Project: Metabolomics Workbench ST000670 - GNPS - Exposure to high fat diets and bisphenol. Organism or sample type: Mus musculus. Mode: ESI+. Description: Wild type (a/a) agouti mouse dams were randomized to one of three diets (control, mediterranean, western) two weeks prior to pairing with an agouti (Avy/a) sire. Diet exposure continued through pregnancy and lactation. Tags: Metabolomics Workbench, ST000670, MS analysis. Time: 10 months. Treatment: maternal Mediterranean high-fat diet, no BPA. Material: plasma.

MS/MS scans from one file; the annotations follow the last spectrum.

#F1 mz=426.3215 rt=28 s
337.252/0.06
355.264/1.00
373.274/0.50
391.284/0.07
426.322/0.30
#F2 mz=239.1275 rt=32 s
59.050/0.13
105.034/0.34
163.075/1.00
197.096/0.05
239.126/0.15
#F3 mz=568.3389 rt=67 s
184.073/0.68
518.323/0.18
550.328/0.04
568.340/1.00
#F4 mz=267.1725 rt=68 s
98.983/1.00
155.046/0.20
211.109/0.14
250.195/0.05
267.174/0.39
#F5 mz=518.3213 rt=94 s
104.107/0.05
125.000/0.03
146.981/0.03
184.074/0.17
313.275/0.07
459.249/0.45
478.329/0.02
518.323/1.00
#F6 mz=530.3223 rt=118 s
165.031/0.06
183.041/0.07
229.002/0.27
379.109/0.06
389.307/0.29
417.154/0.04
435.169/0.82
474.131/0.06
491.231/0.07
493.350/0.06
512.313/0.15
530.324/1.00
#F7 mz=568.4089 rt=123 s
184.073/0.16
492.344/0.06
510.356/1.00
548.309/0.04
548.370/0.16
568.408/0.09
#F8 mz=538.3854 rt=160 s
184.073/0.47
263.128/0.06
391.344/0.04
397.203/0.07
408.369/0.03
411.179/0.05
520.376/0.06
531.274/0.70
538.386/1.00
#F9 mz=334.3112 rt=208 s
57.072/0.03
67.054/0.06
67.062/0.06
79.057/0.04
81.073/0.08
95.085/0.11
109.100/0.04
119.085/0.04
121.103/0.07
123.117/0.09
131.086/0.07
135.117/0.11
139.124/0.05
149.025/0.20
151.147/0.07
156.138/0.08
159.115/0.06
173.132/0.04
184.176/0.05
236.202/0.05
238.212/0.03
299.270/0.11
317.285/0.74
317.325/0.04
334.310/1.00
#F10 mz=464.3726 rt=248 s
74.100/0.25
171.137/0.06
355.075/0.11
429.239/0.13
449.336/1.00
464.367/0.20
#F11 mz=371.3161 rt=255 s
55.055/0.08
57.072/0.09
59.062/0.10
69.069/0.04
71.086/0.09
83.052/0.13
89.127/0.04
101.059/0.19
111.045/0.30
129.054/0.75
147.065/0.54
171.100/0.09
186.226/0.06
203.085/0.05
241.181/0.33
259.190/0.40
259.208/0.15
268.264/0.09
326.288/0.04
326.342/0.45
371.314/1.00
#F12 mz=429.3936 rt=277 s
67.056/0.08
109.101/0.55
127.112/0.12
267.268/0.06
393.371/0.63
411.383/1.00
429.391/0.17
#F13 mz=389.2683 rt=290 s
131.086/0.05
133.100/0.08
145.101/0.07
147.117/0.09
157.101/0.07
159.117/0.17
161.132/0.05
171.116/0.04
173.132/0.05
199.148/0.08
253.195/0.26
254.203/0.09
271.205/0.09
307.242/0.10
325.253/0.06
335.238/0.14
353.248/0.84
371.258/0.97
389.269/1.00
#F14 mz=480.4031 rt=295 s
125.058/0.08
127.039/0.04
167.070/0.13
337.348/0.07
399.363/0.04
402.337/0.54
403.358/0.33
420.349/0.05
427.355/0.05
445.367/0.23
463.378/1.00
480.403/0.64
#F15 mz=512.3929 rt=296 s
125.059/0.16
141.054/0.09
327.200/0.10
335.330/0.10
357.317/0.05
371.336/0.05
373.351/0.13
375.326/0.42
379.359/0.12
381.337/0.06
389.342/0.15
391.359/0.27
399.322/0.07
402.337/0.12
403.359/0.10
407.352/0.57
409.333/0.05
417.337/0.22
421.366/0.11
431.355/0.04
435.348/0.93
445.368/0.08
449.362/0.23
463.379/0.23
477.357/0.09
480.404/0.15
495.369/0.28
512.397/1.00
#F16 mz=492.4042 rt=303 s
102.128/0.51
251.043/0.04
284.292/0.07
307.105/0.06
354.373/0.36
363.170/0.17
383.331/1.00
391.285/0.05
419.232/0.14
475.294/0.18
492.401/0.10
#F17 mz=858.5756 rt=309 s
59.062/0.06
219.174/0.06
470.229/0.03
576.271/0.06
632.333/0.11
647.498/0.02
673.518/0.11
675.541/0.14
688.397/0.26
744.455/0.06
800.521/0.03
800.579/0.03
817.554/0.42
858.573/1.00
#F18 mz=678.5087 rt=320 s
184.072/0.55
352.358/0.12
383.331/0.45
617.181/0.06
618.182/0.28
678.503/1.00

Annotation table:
F1 (426.3215): cholic acid, C24H40O5, [M+NH4]+, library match (level 2). SMILES CC(CCC(=O)O)C1CCC2C3C(O)CC4CC(O)CCC4(C)C3CC(O)C12C. (Steroids and steroid derivatives).
Peak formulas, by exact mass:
- 426.322 = C24H44NO5+ (precursor)
- 391.284 = C24H39O4+ (H2O + NH3 lost)
- 373.274 = C24H37O3+ (2 H2O + NH3 lost)
- 355.264 = C24H35O2+ (H9NO3 lost)
- 337.252 = C24H33O+ (H11NO4 lost)
F2 (239.1275): C13H19O4+; most likely C13H18O4 as [M+H]+. No structure assigned. Class: Benzene and substituted derivatives.
Peak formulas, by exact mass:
- 239.126 = C13H19O4+ (precursor)
- 163.075 = C10H11O2+ (C3H8O2 lost)
- 105.034 = C7H5O+
- 59.050 = C3H7O+
Possible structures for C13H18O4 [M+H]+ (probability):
- 1-(2-hydroxypropoxy)propan-2-yl benzoate, CC(O)COCC(C)OC(=O)c1ccccc1 (0.18)
- 1-(1-hydroxypropan-2-yloxy)propan-2-yl benzoate, CC(CO)OCC(C)OC(=O)c1ccccc1 (0.05)
- 2-(2-hydroxypropoxy)propyl benzoate, CC(O)COC(C)COC(=O)c1ccccc1 (0.03)
- 3-(3-hydroxypropoxy)propyl benzoate, O=C(OCCCOCCCO)c1ccccc1 (0.03)
- not listed (0.71)
F3 (568.3389): Composition C30H51NO7P+; not identified further. Class: Glycerophospholipids.
Peak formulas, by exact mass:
- 568.340 = C30H51NO7P+ (precursor)
- 550.328 = C30H49NO6P+ (H2O lost)
- 518.323 = C26H49NO7P+ (C4H2 lost)
- 184.073 = C5H15NO4P+
F4 (267.1725): C12H27O4P, seen as [M+H]+; assigned to Tributyl phosphate, CCCCOP(=O)(OCCCC)OCCCC. Class: Organic phosphoric acids and derivatives.
Peak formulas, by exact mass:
- 267.174 = C12H28O4P+ (precursor)
- 211.109 = C8H20O4P+ (piece *OP(=O)(OCCCC)OCCCC)
- 155.046 = C4H12O4P+
- 98.983 = H4O4P+
Possible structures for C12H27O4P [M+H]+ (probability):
- Tributyl phosphate, CCCCOP(=O)(OCCCC)OCCCC (0.92)
- not listed (0.08)
F5 (518.3213): [M+Na]+ of LPC 16:0, C24H50NO7P.
Peak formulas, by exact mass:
- 518.323 = C24H50NNaO7P+ (precursor)
- 459.249 = C21H41NaO7P+ (C3H9N lost)
- 313.275 = C19H37O3+
- 146.981 = C2H5NaO4P+
- 104.107 = C5H14NO+
F6 (530.3223): lysophosphatidylethanolamine; LPE 22:4; C27H48NO7P; [M+H]+. Double-bond position and branching are not determined.
Peak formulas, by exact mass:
- 530.324 = C27H49NO7P+ (precursor)
- 512.313 = C27H47NO6P+ (H2O lost)
- 389.307 = C25H41O3+
- 183.041 = C5H12O5P+
- 165.031 = C5H10O4P+
F7 (568.4089): Unassigned.
F8 (538.3854): Lipid: LPC 19:0 (C27H56NO7P, [M+H]+).
Peak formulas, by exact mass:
- 538.386 = C27H57NO7P+ (precursor)
- 520.376 = C27H55NO6P+ (H2O lost)
- 263.128 = C15H19O4+
- 184.073 = C5H15NO4P+
F9 (334.3112): Composition C22H40NO+; not identified further.
Peak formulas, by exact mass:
- 334.310 = C22H40NO+ (precursor)
- 317.285 = C22H37O+ (NH3 lost)
- 236.202 = C15H26NO+ (C7H14 lost)
- 173.132 = C13H17+
- 156.138 = C9H18NO+
- 151.147 = C11H19+
- 135.117 = C10H15+
- 131.086 = C10H11+
- 123.117 = C9H15+
- 119.085 = C9H11+
- 109.100 = C8H13+
- 95.085 = C7H11+
- 67.054 = C5H7+
F10 (464.3726): Not annotated.
F11 (371.3161): C22H43O4+; most likely C22H42O4 as [M+H]+. No structure assigned. Class: Fatty Acyls.
Peak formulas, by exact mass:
- 371.314 = C22H43O4+ (precursor)
- 259.190 = C14H27O4+
- 241.181 = C14H25O3+
- 147.065 = C6H11O4+
- 129.054 = C6H9O3+
- 111.045 = C6H7O2+
- 101.059 = C5H9O2+
- 71.086 = C5H11+
- 69.069 = C5H9+
- 55.055 = C4H7+
Possible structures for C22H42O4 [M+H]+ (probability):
- Di(2-ethylhexyl) adipate, CCCCC(CC)COC(=O)CCCCC(=O)OCC(CC)CCCC (0.30)
- Dioctyl adipate, CCCCCCCCOC(=O)CCCCC(=O)OCCCCCCCC (0.11)
- not listed (0.59)
F12 (429.3936): C26H53O4+; most likely C26H52O4 as [M+H]+. No structure assigned. Class: Fatty Acyls.
Peak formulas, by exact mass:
- 429.391 = C26H53O4+ (precursor)
- 411.383 = C26H51O3+ (H2O lost)
- 393.371 = C26H49O2+ (2 H2O lost)
- 267.268 = C18H35O+
- 127.112 = C8H15O+
- 109.101 = C8H13+
- 67.056 = C5H7+
F13 (389.2683): Composition C24H37O4+; not identified further. Class: Steroids and steroid derivatives.
Peak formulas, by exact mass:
- 389.269 = C24H37O4+ (precursor)
- 371.258 = C24H35O3+ (H2O lost)
- 353.248 = C24H33O2+ (2 H2O lost)
- 335.238 = C24H31O+ (3 H2O lost)
- 325.253 = C23H33O+ (CH2O2 + H2O lost)
- 307.242 = C23H31+ (CH6O4 lost)
- 271.205 = C19H27O+
- 253.195 = C19H25+
- 199.148 = C15H19+
- 173.132 = C13H17+
- 171.116 = C13H15+
- 161.132 = C12H17+
- 159.117 = C12H15+
- 157.101 = C12H13+
- 147.117 = C11H15+
- 145.101 = C11H13+
- 133.100 = C10H13+
- 131.086 = C10H11+
F14 (480.4031): Composition C29H54NO4+; not identified further.
Peak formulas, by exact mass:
- 480.403 = C29H54NO4+ (precursor)
- 463.378 = C29H51O4+ (NH3 lost)
- 445.367 = C29H49O3+ (H2O + NH3 lost)
- 427.355 = C29H47O2+ (2 H2O + NH3 lost)
- 420.349 = C26H46NO3+ (C3H8O lost)
- 403.358 = C27H47O2+ (C2H7NO2 lost)
- 402.337 = C26H44NO2+ (C3H10O2 lost)
- 399.363 = C28H47O+ (CH7NO3 lost)
- 337.348 = C23H45O+
- 167.070 = C9H11O3+
- 127.039 = C6H7O3+
F15 (512.3929): C29H54NO6+; most likely C29H50O6 as [M+NH4]+. No structure assigned.
Peak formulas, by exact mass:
- 512.397 = C29H54NO6+ (precursor)
- 495.369 = C29H51O6+ (NH3 lost)
- 477.357 = C29H49O5+ (H2O + NH3 lost)
- 449.362 = C28H49O4+ (CH5NO2 lost)
- 435.348 = C27H47O4+ (C2H7NO2 lost)
- 431.355 = C28H47O3+ (CH7NO3 lost)
- 421.366 = C27H49O3+ (C2H5NO3 lost)
- 417.337 = C27H45O3+ (C2H9NO3 lost)
- 409.333 = C25H45O4+
- 407.352 = C26H47O3+
- 403.359 = C27H47O2+
- 402.337 = C26H44NO2+
- 391.359 = C26H47O2+
- 389.342 = C26H45O2+
- 381.337 = C24H45O3+
- 379.359 = C25H47O2+
- 375.326 = C25H43O2+
- 335.330 = C23H43O+
- 141.054 = C7H9O3+
- 125.059 = C7H9O2+
F16 (492.4042): Composition C30H54NO4+; not identified further.
Peak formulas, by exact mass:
- 492.401 = C30H54NO4+ (precursor)
- 391.285 = C24H39O4+
- 383.331 = C27H43O+
- 354.373 = C23H48NO+
F17 (858.5756): Unknown.
F18 (678.5087): Fragments are those of a phosphatidylcholine. Mass fits PC 28:0, C36H72NO8P, as [M+H]+.
Peak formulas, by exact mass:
- 678.503 = C36H73NO8P+ (precursor)
- 352.358 = C23H46NO+
